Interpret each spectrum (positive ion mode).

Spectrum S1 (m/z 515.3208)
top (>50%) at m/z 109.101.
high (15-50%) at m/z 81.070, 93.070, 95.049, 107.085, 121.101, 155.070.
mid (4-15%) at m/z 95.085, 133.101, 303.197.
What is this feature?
Ion C27H47O9+, likely [M+H]+ of C27H46O9; structure open. Another ion of the same compound would help confirm this. Retention time: 580 s.
Peak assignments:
155.070: C8H11O3+
133.101: C10H13+
121.101: C9H13+
109.101: C8H13+
107.085: C8H11+
95.085: C7H11+
95.049: C6H7O+
93.070: C7H9+
81.070: C6H9+

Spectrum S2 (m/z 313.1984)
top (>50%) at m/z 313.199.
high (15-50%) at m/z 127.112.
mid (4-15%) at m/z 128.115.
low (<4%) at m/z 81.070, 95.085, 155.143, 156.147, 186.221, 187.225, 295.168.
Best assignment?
Ion C15H30NaO5+, likely [M+Na]+ of C15H30O5; structure open. Another ion of the same compound would help confirm this. Retention time: 580 s.
Peak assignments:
313.199: C15H30NaO5+ precursor
155.143: C10H19O+
127.112: C8H15O+
95.085: C7H11+
81.070: C6H9+

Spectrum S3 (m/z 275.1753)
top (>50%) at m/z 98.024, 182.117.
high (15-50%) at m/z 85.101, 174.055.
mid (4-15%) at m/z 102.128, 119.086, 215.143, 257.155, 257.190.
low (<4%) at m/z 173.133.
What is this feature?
Ion C16H23N2O2+, likely [M+H]+ of C16H22N2O2; structure open. Class: Benzene and substituted derivatives. Retention time: 580 s.
Peak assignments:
215.143: C15H19O+
182.117: C10H16NO2+
174.055: C10H8NO2+
119.086: C9H11+
102.128: C6H16N+
98.024: C4H4NO2+
85.101: C6H13+

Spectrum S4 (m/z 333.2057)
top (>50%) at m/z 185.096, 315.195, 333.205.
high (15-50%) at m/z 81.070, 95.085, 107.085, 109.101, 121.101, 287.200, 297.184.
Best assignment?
Ion C20H29O4+, likely [M+H]+ of C20H28O4; structure open. Retention time: 578 s.
Peak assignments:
333.205: C20H29O4+ precursor
315.195: C20H27O3+
297.184: C20H25O2+
287.200: C19H27O2+
185.096: C13H13O+
121.101: C9H13+
109.101: C8H13+
107.085: C8H11+
95.085: C7H11+
81.070: C6H9+

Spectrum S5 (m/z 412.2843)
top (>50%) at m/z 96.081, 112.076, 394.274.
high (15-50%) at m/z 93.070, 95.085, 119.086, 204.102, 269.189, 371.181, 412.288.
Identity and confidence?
The ion is C26H38NO3+. Retention time: 576 s.
Peak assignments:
412.288: C26H38NO3+ precursor
394.274: C26H36NO2+
269.189: C19H25O+
204.102: C12H14NO2+
119.086: C9H11+
112.076: C6H10NO+
96.081: C6H10N+
95.085: C7H11+
93.070: C7H9+

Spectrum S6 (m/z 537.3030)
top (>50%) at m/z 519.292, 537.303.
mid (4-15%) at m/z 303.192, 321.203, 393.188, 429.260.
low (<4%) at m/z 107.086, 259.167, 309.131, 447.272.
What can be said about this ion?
Ion C27H46NaO9+, likely [M+Na]+ of C27H46O9; structure open. Retention time: 578 s.
Peak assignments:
537.303: C27H46NaO9+ precursor
519.292: C27H44NaO8+
447.272: C24H40NaO6+
429.260: C24H38NaO5+
393.188: C19H30NaO7+
321.203: C17H30NaO4+
309.131: C14H22NaO6+
303.192: C17H28NaO3+
259.167: C15H24NaO2+
107.086: C8H11+

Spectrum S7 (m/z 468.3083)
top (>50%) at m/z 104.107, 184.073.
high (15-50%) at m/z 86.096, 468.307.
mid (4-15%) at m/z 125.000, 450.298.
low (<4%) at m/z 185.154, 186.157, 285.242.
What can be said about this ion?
lysophosphatidylcholine; LPC 14:0; C22H46NO7P; [M+H]+. The spectrum gives chain length, not branching or attachment site. Retention time: 582 s.
Peak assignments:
468.307: C22H47NO7P+ precursor
450.298: C22H45NO6P+
184.073: C5H15NO4P+
125.000: C2H6O4P+
104.107: C5H14NO+
86.096: C5H12N+

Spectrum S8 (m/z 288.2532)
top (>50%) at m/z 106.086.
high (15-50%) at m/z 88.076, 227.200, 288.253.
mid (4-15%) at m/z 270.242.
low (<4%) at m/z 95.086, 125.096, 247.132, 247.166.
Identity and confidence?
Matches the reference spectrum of Lauryl diethanolamide. Formula C16H33NO3, ion [M+H]+, structure CCCCCCCCCCCC(=O)N(CCO)CCO. Chain, branch and double-bond positions are not determined. Retention time: 583 s.
Peak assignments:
288.253: C16H34NO3+ precursor
270.242: C16H32NO2+
227.200: C14H27O2+
106.086: C4H12NO2+
95.086: C7H11+
88.076: C4H10NO+

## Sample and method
Source given for the study: environmental samples
Mass spectrometer: Q Exactive
Preparation in this study: PPL solid-phase extraction of seawater DOM acidified to different pH; non-targeted LC-MS/MS on Q Exactive.
Sample metadata: extract: PPL solid-phase extraction at pH 5; setting: coastal pier, seawater; material: seawater dissolved organic matter; treatment: sample pH 5 before extraction
Project: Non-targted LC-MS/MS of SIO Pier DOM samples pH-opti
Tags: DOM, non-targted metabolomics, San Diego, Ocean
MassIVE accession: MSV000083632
